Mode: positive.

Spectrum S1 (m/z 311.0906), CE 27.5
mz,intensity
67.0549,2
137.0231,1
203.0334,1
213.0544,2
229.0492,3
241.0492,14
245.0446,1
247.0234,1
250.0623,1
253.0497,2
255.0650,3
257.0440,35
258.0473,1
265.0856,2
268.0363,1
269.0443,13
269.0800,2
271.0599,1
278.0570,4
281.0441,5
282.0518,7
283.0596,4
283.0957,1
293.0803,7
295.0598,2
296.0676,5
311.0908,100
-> C18H15O5+; most likely C18H14O5 as [M+H]+. No structure assigned. Likely class: Benzopyrans. Confidence 0.99.
Peak assignments: 67.0549: C5H7+; 213.0544: C13H9O3+ (loss of C5H6O2); 229.0492: C13H9O4+ (loss of C5H6O); 241.0492: C14H9O4+ (loss of C4H6O); 253.0497: C15H9O4+ (loss of C3H6O); 255.0650: C15H11O4+ (loss of C3H4O); 257.0440: C14H9O5+ (loss of C4H6); 265.0856: C17H13O3+ (loss of CH2O2); 269.0443: C15H9O5+ (loss of C3H6); 278.0570: C17H10O4+•; 281.0441: C16H9O5+ (loss of C2H6); 282.0518: C16H10O5+•; 283.0596: C16H11O5+ (loss of C2H4); 293.0803: C18H13O4+ (loss of H2O); 295.0598: C17H11O5+ (loss of CH4); 296.0676: C17H12O5+•; 311.0908: C18H15O5+ precursor

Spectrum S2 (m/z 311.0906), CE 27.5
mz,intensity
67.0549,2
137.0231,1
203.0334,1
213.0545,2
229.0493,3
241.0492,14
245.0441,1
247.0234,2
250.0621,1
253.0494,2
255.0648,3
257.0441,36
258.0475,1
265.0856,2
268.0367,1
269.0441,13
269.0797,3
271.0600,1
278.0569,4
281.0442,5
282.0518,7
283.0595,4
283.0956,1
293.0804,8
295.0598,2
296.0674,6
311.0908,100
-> C18H15O5+; most likely C18H14O5 as [M+H]+. No structure assigned. Confidence 0.99.
Peak assignments: 67.0549: C5H7+; 213.0545: C13H9O3+ (loss of C5H6O2); 229.0493: C13H9O4+ (loss of C5H6O); 241.0492: C14H9O4+ (loss of C4H6O); 245.0441: C13H9O5+ (loss of C5H6); 253.0494: C15H9O4+ (loss of C3H6O); 255.0648: C15H11O4+ (loss of C3H4O); 257.0441: C14H9O5+ (loss of C4H6); 265.0856: C17H13O3+ (loss of CH2O2); 269.0441: C15H9O5+ (loss of C3H6); 278.0569: C17H10O4+•; 281.0442: C16H9O5+ (loss of C2H6); 282.0518: C16H10O5+•; 283.0595: C16H11O5+ (loss of C2H4); 293.0804: C18H13O4+ (loss of H2O); 295.0598: C17H11O5+ (loss of CH4); 296.0674: C17H12O5+•; 311.0908: C18H15O5+ precursor

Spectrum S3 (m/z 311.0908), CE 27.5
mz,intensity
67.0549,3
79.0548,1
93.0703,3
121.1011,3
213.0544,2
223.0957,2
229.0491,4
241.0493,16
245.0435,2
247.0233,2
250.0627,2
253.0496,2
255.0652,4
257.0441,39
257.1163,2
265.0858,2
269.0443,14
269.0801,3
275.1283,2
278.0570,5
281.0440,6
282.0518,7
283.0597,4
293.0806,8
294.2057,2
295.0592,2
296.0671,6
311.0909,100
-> C18H15O5+; most likely C18H14O5 as [M+H]+. No structure assigned. Confidence 0.97.
Peak assignments: 67.0549: C5H7+; 93.0703: C7H9+; 213.0544: C13H9O3+ (loss of C5H6O2); 229.0491: C13H9O4+ (loss of C5H6O); 241.0493: C14H9O4+ (loss of C4H6O); 253.0496: C15H9O4+ (loss of C3H6O); 255.0652: C15H11O4+ (loss of C3H4O); 257.0441: C14H9O5+ (loss of C4H6); 265.0858: C17H13O3+ (loss of CH2O2); 269.0443: C15H9O5+ (loss of C3H6); 269.0801: C16H13O4+ (loss of C2H2O); 278.0570: C17H10O4+•; 281.0440: C16H9O5+ (loss of C2H6); 282.0518: C16H10O5+•; 283.0597: C16H11O5+ (loss of C2H4); 293.0806: C18H13O4+ (loss of H2O); 296.0671: C17H12O5+•; 311.0909: C18H15O5+ precursor

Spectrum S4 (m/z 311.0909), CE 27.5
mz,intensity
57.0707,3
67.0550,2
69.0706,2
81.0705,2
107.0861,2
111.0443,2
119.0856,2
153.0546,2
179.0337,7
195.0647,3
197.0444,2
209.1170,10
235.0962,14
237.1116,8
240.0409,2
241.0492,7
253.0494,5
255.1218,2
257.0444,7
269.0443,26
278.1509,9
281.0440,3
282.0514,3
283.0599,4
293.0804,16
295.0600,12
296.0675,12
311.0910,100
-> Ion formula C18H15O5+; adduct and structure open. Confidence 1.00.
Peak assignments: 67.0550: C5H7+; 81.0705: C6H9+; 111.0443: C6H7O2+; 153.0546: C8H9O3+; 179.0337: C9H7O4+; 195.0647: C10H11O4+; 197.0444: C9H9O5+; 241.0492: C14H9O4+ (loss of C4H6O); 253.0494: C15H9O4+ (loss of C3H6O); 257.0444: C14H9O5+ (loss of C4H6); 269.0443: C15H9O5+ (loss of C3H6); 281.0440: C16H9O5+ (loss of C2H6); 283.0599: C16H11O5+ (loss of C2H4); 293.0804: C18H13O4+ (loss of H2O); 295.0600: C17H11O5+ (loss of CH4); 296.0675: C17H12O5+•; 311.0910: C18H15O5+ precursor

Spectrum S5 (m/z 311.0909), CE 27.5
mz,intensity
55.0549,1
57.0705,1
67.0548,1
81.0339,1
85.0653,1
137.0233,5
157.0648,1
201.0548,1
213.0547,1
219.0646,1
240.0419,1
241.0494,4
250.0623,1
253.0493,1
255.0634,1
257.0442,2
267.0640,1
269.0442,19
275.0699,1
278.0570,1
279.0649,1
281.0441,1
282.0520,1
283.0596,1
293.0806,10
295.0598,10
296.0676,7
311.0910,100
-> Ion formula C18H15O5+; adduct and structure open. Confidence 1.00.
Peak assignments: 137.0233: C7H5O3+; 201.0548: C12H9O3+; 213.0547: C13H9O3+ (loss of C5H6O2); 219.0646: C12H11O4+ (loss of C6H4O); 241.0494: C14H9O4+ (loss of C4H6O); 253.0493: C15H9O4+ (loss of C3H6O); 257.0442: C14H9O5+ (loss of C4H6); 269.0442: C15H9O5+ (loss of C3H6); 275.0699: C18H11O3+ (loss of 2 H2O); 279.0649: C17H11O4+ (loss of CH4O); 281.0441: C16H9O5+ (loss of C2H6); 283.0596: C16H11O5+ (loss of C2H4); 293.0806: C18H13O4+ (loss of H2O); 295.0598: C17H11O5+ (loss of CH4); 296.0676: C17H12O5+•; 311.0910: C18H15O5+ precursor

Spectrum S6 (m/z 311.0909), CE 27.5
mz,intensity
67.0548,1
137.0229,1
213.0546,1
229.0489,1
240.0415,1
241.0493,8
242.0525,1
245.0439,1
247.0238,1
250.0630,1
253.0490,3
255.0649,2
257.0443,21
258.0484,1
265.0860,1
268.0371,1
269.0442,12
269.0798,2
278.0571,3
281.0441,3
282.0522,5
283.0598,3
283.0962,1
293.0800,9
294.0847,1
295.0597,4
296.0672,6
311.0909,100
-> C18H15O5+; most likely C18H14O5 as [M+H]+. No structure assigned. Confidence 0.99.
Peak assignments: 67.0548: C5H7+; 213.0546: C13H9O3+ (loss of C5H6O2); 229.0489: C13H9O4+ (loss of C5H6O); 241.0493: C14H9O4+ (loss of C4H6O); 245.0439: C13H9O5+ (loss of C5H6); 253.0490: C15H9O4+ (loss of C3H6O); 255.0649: C15H11O4+ (loss of C3H4O); 257.0443: C14H9O5+ (loss of C4H6); 265.0860: C17H13O3+ (loss of CH2O2); 269.0442: C15H9O5+ (loss of C3H6); 278.0571: C17H10O4+•; 281.0441: C16H9O5+ (loss of C2H6); 282.0522: C16H10O5+•; 283.0598: C16H11O5+ (loss of C2H4); 283.0962: C17H15O4+ (loss of CO); 293.0800: C18H13O4+ (loss of H2O); 295.0597: C17H11O5+ (loss of CH4); 296.0672: C17H12O5+•; 311.0909: C18H15O5+ precursor

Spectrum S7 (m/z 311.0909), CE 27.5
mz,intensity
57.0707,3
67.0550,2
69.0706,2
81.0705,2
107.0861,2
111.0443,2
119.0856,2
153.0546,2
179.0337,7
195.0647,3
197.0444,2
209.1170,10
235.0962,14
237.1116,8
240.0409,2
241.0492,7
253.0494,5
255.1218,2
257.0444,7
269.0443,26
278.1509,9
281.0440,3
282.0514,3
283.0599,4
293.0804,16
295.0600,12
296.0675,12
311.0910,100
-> Ion formula C18H15O5+; adduct and structure open. Confidence 1.00.
Peak assignments: 67.0550: C5H7+; 81.0705: C6H9+; 111.0443: C6H7O2+; 153.0546: C8H9O3+; 179.0337: C9H7O4+; 195.0647: C10H11O4+; 197.0444: C9H9O5+; 241.0492: C14H9O4+ (loss of C4H6O); 253.0494: C15H9O4+ (loss of C3H6O); 257.0444: C14H9O5+ (loss of C4H6); 269.0443: C15H9O5+ (loss of C3H6); 281.0440: C16H9O5+ (loss of C2H6); 283.0599: C16H11O5+ (loss of C2H4); 293.0804: C18H13O4+ (loss of H2O); 295.0600: C17H11O5+ (loss of CH4); 296.0675: C17H12O5+•; 311.0910: C18H15O5+ precursor

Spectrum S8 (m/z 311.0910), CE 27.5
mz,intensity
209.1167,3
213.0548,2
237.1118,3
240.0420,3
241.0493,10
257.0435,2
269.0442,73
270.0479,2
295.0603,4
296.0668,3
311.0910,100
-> C18H15O5+; most likely C18H14O5 as [M+H]+. No structure assigned. Confidence 0.96.
Peak assignments: 241.0493: C14H9O4+ (loss of C4H6O); 269.0442: C15H9O5+ (loss of C3H6); 295.0603: C17H11O5+ (loss of CH4); 311.0910: C18H15O5+ precursor
Chance of each structure for C18H14O5 [M+H]+: 0.08 6-Deoxyjacareubin, CC1(C)C=Cc2c(cc3oc4c(O)cccc4c(=O)c3c2O)O1; 0.06 7,9-dihydroxy-2-propan-2-ylfuro[2,3-c]xanthen-6-one, CC(C)c1cc2c(ccc3c(=O)c4c(O)cc(O)cc4oc32)o1; 0.86 something else

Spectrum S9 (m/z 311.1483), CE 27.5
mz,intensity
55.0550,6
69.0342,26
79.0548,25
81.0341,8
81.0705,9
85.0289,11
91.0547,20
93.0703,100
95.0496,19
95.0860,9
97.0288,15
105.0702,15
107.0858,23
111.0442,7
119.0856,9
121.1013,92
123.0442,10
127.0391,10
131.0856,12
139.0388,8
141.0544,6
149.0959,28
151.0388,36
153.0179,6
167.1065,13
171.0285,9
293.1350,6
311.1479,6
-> Ion formula C16H23O6+; adduct and structure open. Confidence 0.99.
Peak assignments: 55.0550: C4H7+; 69.0342: C4H5O+; 79.0548: C6H7+; 81.0341: C5H5O+; 81.0705: C6H9+; 85.0289: C4H5O2+; 91.0547: C7H7+; 93.0703: C7H9+; 95.0496: C6H7O+; 95.0860: C7H11+; 97.0288: C5H5O2+; 105.0702: C8H9+; 107.0858: C8H11+; 111.0442: C6H7O2+; 119.0856: C9H11+; 121.1013: C9H13+; 123.0442: C7H7O2+; 127.0391: C6H7O3+; 131.0856: C10H11+; 139.0388: C7H7O3+; 141.0544: C7H9O3+; 149.0959: C10H13O+; 151.0388: C8H7O3+; 153.0179: C7H5O4+; 167.1065: C10H15O2+; 171.0285: C7H7O5+; 311.1479: C16H23O6+ precursor

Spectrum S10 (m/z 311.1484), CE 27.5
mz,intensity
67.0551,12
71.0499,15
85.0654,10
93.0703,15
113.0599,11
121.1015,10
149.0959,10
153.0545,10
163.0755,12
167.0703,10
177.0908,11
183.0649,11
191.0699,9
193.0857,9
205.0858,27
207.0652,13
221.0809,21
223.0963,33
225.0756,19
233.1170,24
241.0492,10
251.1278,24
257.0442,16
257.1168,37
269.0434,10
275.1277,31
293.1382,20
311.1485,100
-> C16H23O6+; most likely C16H22O6 as [M+H]+. No structure assigned. Confidence 0.72.
Peak assignments: 67.0551: C5H7+; 71.0499: C4H7O+; 85.0654: C5H9O+; 93.0703: C7H9+; 113.0599: C6H9O2+; 121.1015: C9H13+; 149.0959: C10H13O+; 153.0545: C8H9O3+; 163.0755: C10H11O2+; 167.0703: C9H11O3+; 177.0908: C11H13O2+; 183.0649: C9H11O4+; 191.0699: C11H11O3+; 193.0857: C11H13O3+; 205.0858: C12H13O3+; 207.0652: C11H11O4+; 221.0809: C12H13O4+ (loss of C4H10O2); 223.0963: C12H15O4+ (loss of C4H8O2); 225.0756: C11H13O5+ (loss of C5H10O); 233.1170: C14H17O3+ (loss of C2H6O3); 251.1278: C14H19O4+ (loss of C2H4O2); 257.1168: C16H17O3+ (loss of 3 H2O); 275.1277: C16H19O4+ (loss of 2 H2O); 293.1382: C16H21O5+ (loss of H2O); 311.1485: C16H23O6+ precursor

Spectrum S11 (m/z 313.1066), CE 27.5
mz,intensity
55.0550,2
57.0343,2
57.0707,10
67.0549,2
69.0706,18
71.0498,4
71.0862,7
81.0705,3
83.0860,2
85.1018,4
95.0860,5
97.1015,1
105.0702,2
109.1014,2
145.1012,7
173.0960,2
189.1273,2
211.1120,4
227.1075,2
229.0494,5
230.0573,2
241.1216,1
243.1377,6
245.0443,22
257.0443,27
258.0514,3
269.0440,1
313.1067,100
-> C18H17O5+; most likely C18H16O5 as [M+H]+. No structure assigned. Likely class: Benzopyrans. Confidence 0.92.
Peak assignments: 55.0550: C4H7+; 57.0343: C3H5O+; 57.0707: C4H9+; 67.0549: C5H7+; 69.0706: C5H9+; 71.0498: C4H7O+; 81.0705: C6H9+; 83.0860: C6H11+; 95.0860: C7H11+; 105.0702: C8H9+; 145.1012: C11H13+; 173.0960: C12H13O+; 211.1120: C15H15O+; 227.1075: C15H15O2+ (loss of C3H2O3); 229.0494: C13H9O4+ (loss of C5H8O); 241.1216: C16H17O2+ (loss of C2O3); 245.0443: C13H9O5+ (loss of C5H8); 257.0443: C14H9O5+ (loss of C4H8); 269.0440: C15H9O5+ (loss of C3H8); 313.1067: C18H17O5+ precursor
Chance of each structure for C18H16O5 [M+H]+: 0.07 1,4,5-Trihydroxy-3-prenylxanthone, CC(C)=CCc1cc(O)c2c(=O)c3cccc(O)c3oc2c1O; 0.06 1,4,5-trihydroxy-2-(3-methylbut-2-enyl)xanthen-9-one, CC(C)=CCc1cc(O)c2oc3c(O)cccc3c(=O)c2c1O; 0.03 1,3,5-trihydroxy-8-(3-methylbut-2-enyl)xanthen-9-one, CC(C)=CCc1ccc(O)c2oc3cc(O)cc(O)c3c(=O)c12; 0.84 something else

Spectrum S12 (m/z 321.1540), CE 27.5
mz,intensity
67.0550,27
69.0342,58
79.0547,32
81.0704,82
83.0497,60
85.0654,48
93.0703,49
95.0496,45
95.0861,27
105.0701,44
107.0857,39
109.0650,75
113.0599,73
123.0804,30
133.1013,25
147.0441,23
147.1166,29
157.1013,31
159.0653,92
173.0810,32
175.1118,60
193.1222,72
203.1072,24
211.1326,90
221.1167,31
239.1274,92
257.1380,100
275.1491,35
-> C14H25O8+; most likely C14H24O8 as [M+H]+. No structure assigned. Confidence 0.97.
Peak assignments: 67.0550: C5H7+; 69.0342: C4H5O+; 79.0547: C6H7+; 81.0704: C6H9+; 83.0497: C5H7O+; 85.0654: C5H9O+; 93.0703: C7H9+; 95.0496: C6H7O+; 95.0861: C7H11+; 105.0701: C8H9+; 107.0857: C8H11+; 109.0650: C7H9O+; 113.0599: C6H9O2+; 123.0804: C8H11O+; 133.1013: C10H13+; 147.0441: C9H7O2+; 147.1166: C11H15+; 157.1013: C12H13+; 159.0653: C7H11O4+; 173.0810: C8H13O4+; 175.1118: C12H15O+; 193.1222: C12H17O2+; 203.1072: C13H15O2+; 211.1326: C12H19O3+; 221.1167: C13H17O3+; 239.1274: C13H19O4+ (loss of CH6O4); 257.1380: C13H21O5+ (loss of CH2O2 + H2O); 275.1491: C13H23O6+ (loss of CH2O2)

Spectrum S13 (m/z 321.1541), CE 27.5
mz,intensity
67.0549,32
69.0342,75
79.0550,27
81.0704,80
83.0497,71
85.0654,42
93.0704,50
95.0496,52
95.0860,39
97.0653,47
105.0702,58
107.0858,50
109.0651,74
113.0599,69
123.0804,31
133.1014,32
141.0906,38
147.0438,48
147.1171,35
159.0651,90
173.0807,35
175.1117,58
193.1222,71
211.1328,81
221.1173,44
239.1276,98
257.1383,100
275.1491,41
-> C14H25O8+; most likely C14H24O8 as [M+H]+. No structure assigned. Confidence 0.97.
Peak assignments: 67.0549: C5H7+; 69.0342: C4H5O+; 79.0550: C6H7+; 81.0704: C6H9+; 83.0497: C5H7O+; 85.0654: C5H9O+; 93.0704: C7H9+; 95.0496: C6H7O+; 95.0860: C7H11+; 97.0653: C6H9O+; 105.0702: C8H9+; 107.0858: C8H11+; 109.0651: C7H9O+; 113.0599: C6H9O2+; 123.0804: C8H11O+; 133.1014: C10H13+; 141.0906: C8H13O2+; 147.0438: C9H7O2+; 147.1171: C11H15+; 159.0651: C7H11O4+; 173.0807: C8H13O4+; 175.1117: C12H15O+; 193.1222: C12H17O2+; 211.1328: C12H19O3+; 221.1173: C13H17O3+; 239.1276: C13H19O4+ (loss of CH6O4); 257.1383: C13H21O5+ (loss of CH2O2 + H2O); 275.1491: C13H23O6+ (loss of CH2O2)

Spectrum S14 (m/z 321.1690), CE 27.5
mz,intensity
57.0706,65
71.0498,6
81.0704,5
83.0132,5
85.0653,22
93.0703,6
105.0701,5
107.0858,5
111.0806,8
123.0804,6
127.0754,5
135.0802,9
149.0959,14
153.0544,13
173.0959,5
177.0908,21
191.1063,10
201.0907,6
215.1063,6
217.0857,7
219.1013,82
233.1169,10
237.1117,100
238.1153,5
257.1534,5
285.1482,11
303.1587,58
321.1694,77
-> C18H25O5+; most likely C18H24O5 as [M+H]+. No structure assigned. Confidence 0.92.
Peak assignments: 57.0706: C4H9+; 71.0498: C4H7O+; 81.0704: C6H9+; 83.0132: C4H3O2+; 85.0653: C5H9O+; 93.0703: C7H9+; 105.0701: C8H9+; 107.0858: C8H11+; 111.0806: C7H11O+; 123.0804: C8H11O+; 127.0754: C7H11O2+; 135.0802: C9H11O+; 149.0959: C10H13O+; 153.0544: C8H9O3+; 173.0959: C12H13O+; 177.0908: C11H13O2+; 191.1063: C12H15O2+; 201.0907: C13H13O2+; 215.1063: C14H15O2+; 217.0857: C13H13O3+; 219.1013: C13H15O3+; 233.1169: C14H17O3+ (loss of C4H8O2); 237.1117: C13H17O4+ (loss of C5H8O); 257.1534: C17H21O2+ (loss of CH2O2 + H2O); 285.1482: C18H21O3+ (loss of 2 H2O); 303.1587: C18H23O4+ (loss of H2O); 321.1694: C18H25O5+ precursor
Chance of each structure for C18H24O5 [M+H]+: 0.17 CC(C)CC(=O)C1=C(O)C23OC(C)(C)CC2CCC(C1=O)C3=O; 0.08 CCC(C)C(=O)C1C(=O)OC2(C)C(=O)CC3C=C(C)OCC3C12 (in silico); 0.75 something else

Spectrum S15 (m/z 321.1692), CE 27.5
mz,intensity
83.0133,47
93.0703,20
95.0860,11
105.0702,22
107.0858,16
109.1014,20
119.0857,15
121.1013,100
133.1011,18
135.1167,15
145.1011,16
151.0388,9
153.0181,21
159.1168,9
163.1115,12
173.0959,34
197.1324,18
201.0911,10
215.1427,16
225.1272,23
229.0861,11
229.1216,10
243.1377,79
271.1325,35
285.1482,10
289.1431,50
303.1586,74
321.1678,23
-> C18H25O5+; most likely C18H24O5 as [M+H]+. No structure assigned. Confidence 0.93.
Peak assignments: 83.0133: C4H3O2+; 93.0703: C7H9+; 95.0860: C7H11+; 105.0702: C8H9+; 107.0858: C8H11+; 109.1014: C8H13+; 119.0857: C9H11+; 121.1013: C9H13+; 133.1011: C10H13+; 135.1167: C10H15+; 145.1011: C11H13+; 151.0388: C8H7O3+; 153.0181: C7H5O4+; 159.1168: C12H15+; 163.1115: C11H15O+; 173.0959: C12H13O+; 197.1324: C15H17+; 201.0911: C13H13O2+; 215.1427: C15H19O+; 225.1272: C16H17O+ (loss of C2H8O4); 229.1216: C15H17O2+ (loss of C3H8O3); 243.1377: C16H19O2+ (loss of C2H6O3); 271.1325: C17H19O3+ (loss of CH6O2); 285.1482: C18H21O3+ (loss of 2 H2O); 289.1431: C17H21O4+ (loss of CH4O); 303.1586: C18H23O4+ (loss of H2O); 321.1678: C18H25O5+ precursor

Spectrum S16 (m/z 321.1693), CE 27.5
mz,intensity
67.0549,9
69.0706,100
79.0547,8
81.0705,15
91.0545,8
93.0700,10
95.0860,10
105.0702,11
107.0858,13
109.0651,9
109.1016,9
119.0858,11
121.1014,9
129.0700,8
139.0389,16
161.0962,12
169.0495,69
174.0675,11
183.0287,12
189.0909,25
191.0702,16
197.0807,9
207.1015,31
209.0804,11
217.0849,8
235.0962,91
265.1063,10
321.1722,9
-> C18H25O5+; most likely C18H24O5 as [M+H]+. No structure assigned. Confidence 0.85.
Peak assignments: 67.0549: C5H7+; 69.0706: C5H9+; 79.0547: C6H7+; 81.0705: C6H9+; 91.0545: C7H7+; 93.0700: C7H9+; 95.0860: C7H11+; 105.0702: C8H9+; 107.0858: C8H11+; 109.0651: C7H9O+; 109.1016: C8H13+; 119.0858: C9H11+; 121.1014: C9H13+; 129.0700: C10H9+; 139.0389: C7H7O3+; 161.0962: C11H13O+; 169.0495: C8H9O4+; 174.0675: C11H10O2+•; 183.0287: C8H7O5+; 189.0909: C12H13O2+; 191.0702: C11H11O3+; 197.0807: C10H13O4+; 207.1015: C12H15O3+; 209.0804: C11H13O4+; 235.0962: C13H15O4+ (loss of C5H10O); 265.1063: C14H17O5+ (loss of C4H8); 321.1722: C18H25O5+ precursor

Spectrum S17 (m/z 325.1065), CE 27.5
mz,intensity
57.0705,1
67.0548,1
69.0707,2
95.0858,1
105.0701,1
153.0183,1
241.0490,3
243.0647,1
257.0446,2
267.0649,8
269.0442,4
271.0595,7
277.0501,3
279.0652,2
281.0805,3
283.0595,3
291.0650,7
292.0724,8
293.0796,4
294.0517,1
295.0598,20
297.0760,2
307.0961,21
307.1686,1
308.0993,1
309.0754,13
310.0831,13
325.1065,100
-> Ion formula C19H17O5+; adduct and structure open. Confidence 1.00.
Peak assignments: 57.0705: C4H9+; 67.0548: C5H7+; 69.0707: C5H9+; 95.0858: C7H11+; 105.0701: C8H9+; 153.0183: C7H5O4+; 241.0490: C14H9O4+ (loss of C5H8O); 243.0647: C14H11O4+ (loss of C5H6O); 257.0446: C14H9O5+ (loss of C5H8); 267.0649: C16H11O4+ (loss of C3H6O); 269.0442: C15H9O5+ (loss of C4H8); 271.0595: C15H11O5+ (loss of C4H6); 277.0501: C17H9O4+ (loss of C2H8O); 279.0652: C17H11O4+ (loss of C2H6O); 281.0805: C17H13O4+ (loss of C2H4O); 283.0595: C16H11O5+ (loss of C3H6); 291.0650: C18H11O4+ (loss of CH6O); 292.0724: C18H12O4+•; 295.0598: C17H11O5+ (loss of C2H6); 297.0760: C17H13O5+ (loss of C2H4); 307.0961: C19H15O4+ (loss of H2O); 309.0754: C18H13O5+ (loss of CH4); 310.0831: C18H14O5+•; 325.1065: C19H17O5+ precursor

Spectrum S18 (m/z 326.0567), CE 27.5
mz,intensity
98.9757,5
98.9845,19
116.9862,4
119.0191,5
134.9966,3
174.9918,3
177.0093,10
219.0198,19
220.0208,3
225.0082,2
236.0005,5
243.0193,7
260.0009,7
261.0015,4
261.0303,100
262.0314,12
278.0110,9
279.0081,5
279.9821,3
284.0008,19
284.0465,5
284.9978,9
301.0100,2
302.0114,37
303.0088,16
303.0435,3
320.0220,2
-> Unknown.

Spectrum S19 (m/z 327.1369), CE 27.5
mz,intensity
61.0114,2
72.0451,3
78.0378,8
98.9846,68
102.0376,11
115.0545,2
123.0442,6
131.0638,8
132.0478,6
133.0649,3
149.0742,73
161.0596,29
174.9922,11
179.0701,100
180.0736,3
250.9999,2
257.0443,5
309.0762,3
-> No confident match or formula.

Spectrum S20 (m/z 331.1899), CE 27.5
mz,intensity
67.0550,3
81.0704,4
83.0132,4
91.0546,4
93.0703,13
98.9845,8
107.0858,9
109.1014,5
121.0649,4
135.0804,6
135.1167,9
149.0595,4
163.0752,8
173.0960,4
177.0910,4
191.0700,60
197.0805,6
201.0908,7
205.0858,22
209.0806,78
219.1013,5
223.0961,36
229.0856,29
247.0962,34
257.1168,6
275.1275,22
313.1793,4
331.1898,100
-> Ion formula C20H27O4+; adduct and structure open. Confidence 1.00.
Peak assignments: 81.0704: C6H9+; 83.0132: C4H3O2+; 91.0546: C7H7+; 93.0703: C7H9+; 107.0858: C8H11+; 109.1014: C8H13+; 121.0649: C8H9O+; 135.0804: C9H11O+; 135.1167: C10H15+; 149.0595: C9H9O2+; 163.0752: C10H11O2+; 173.0960: C12H13O+; 177.0910: C11H13O2+; 191.0700: C11H11O3+; 197.0805: C10H13O4+; 201.0908: C13H13O2+; 205.0858: C12H13O3+; 209.0806: C11H13O4+; 219.1013: C13H15O3+; 223.0961: C12H15O4+; 229.0856: C14H13O3+; 247.0962: C14H15O4+ (loss of C6H12); 257.1168: C16H17O3+ (loss of C4H10O); 275.1275: C16H19O4+ (loss of C4H8); 313.1793: C20H25O3+ (loss of H2O); 331.1898: C20H27O4+ precursor

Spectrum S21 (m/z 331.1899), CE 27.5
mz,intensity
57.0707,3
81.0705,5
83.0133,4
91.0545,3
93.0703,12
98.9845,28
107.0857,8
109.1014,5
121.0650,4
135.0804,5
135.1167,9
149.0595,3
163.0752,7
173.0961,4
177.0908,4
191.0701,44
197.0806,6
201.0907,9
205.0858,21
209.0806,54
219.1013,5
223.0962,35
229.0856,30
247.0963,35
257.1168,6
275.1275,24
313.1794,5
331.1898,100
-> Ion formula C20H27O4+; adduct and structure open. Confidence 1.00.
Peak assignments: 57.0707: C4H9+; 81.0705: C6H9+; 83.0133: C4H3O2+; 91.0545: C7H7+; 93.0703: C7H9+; 107.0857: C8H11+; 109.1014: C8H13+; 121.0650: C8H9O+; 135.0804: C9H11O+; 135.1167: C10H15+; 149.0595: C9H9O2+; 163.0752: C10H11O2+; 173.0961: C12H13O+; 177.0908: C11H13O2+; 191.0701: C11H11O3+; 197.0806: C10H13O4+; 201.0907: C13H13O2+; 205.0858: C12H13O3+; 209.0806: C11H13O4+; 219.1013: C13H15O3+; 223.0962: C12H15O4+; 229.0856: C14H13O3+; 247.0963: C14H15O4+ (loss of C6H12); 257.1168: C16H17O3+ (loss of C4H10O); 275.1275: C16H19O4+ (loss of C4H8); 313.1794: C20H25O3+ (loss of H2O); 331.1898: C20H27O4+ precursor

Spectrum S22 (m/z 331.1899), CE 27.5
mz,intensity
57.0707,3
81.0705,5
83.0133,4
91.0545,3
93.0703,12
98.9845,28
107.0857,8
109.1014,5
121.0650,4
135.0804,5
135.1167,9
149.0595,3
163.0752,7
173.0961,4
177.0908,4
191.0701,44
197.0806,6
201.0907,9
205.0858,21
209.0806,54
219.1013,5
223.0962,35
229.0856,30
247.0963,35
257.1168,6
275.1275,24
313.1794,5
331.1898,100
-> Ion formula C20H27O4+; adduct and structure open. Confidence 1.00.
Peak assignments: 57.0707: C4H9+; 81.0705: C6H9+; 83.0133: C4H3O2+; 91.0545: C7H7+; 93.0703: C7H9+; 107.0857: C8H11+; 109.1014: C8H13+; 121.0650: C8H9O+; 135.0804: C9H11O+; 135.1167: C10H15+; 149.0595: C9H9O2+; 163.0752: C10H11O2+; 173.0961: C12H13O+; 177.0908: C11H13O2+; 191.0701: C11H11O3+; 197.0806: C10H13O4+; 201.0907: C13H13O2+; 205.0858: C12H13O3+; 209.0806: C11H13O4+; 219.1013: C13H15O3+; 223.0962: C12H15O4+; 229.0856: C14H13O3+; 247.0963: C14H15O4+ (loss of C6H12); 257.1168: C16H17O3+ (loss of C4H10O); 275.1275: C16H19O4+ (loss of C4H8); 313.1794: C20H25O3+ (loss of H2O); 331.1898: C20H27O4+ precursor

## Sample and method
Source given for the study: Hypericum longistylum
Acquired on: Q Exactive
Study: Reference metabolome of Hypericum longistylum, several tissues, redundant spectra removed
